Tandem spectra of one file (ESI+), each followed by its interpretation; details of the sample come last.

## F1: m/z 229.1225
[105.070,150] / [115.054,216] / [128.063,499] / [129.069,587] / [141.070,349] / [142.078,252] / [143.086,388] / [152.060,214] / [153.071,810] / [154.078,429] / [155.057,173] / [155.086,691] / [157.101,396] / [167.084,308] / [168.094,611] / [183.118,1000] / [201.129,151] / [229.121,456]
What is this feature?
Ion formula C15H17O2+; adduct and structure open. (p = 1.00). tR 158 s.

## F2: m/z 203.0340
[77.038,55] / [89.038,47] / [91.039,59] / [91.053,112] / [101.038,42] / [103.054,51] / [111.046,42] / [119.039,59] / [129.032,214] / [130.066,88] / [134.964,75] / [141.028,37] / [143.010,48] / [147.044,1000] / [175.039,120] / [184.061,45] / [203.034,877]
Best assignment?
C11H7O4+; most likely C11H6O4 as [M+H]+. No structure assigned. Likely class: Coumarins and derivatives. (p = 0.91). tR 215 s.
Structure candidates for C11H6O4 [M+H]+, most likely first: Xanthotoxol, O=c1ccc2cc3ccoc3c(O)c2o1 41% | Heratomol, O=c1ccc2cc(O)c3occc3c2o1 8% | Bergaptol, O=c1ccc2c(O)c3ccoc3cc2o1 3% | not listed 48%

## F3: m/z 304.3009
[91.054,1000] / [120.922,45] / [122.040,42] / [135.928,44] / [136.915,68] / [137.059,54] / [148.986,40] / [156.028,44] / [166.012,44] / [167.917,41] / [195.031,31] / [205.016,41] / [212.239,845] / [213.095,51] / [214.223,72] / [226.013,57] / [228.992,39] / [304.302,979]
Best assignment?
Ion formula C21H38N+; adduct and structure open. Likely class: Benzene and substituted derivatives. (p = 0.92). tR 223 s.

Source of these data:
Acquired on: Maxis II HD Bruker q-TOF
Study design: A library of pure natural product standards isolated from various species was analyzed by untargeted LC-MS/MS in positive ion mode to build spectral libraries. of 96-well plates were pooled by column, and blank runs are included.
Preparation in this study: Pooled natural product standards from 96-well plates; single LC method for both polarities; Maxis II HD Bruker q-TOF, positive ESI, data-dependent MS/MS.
Sample metadata: run type: standard
Project: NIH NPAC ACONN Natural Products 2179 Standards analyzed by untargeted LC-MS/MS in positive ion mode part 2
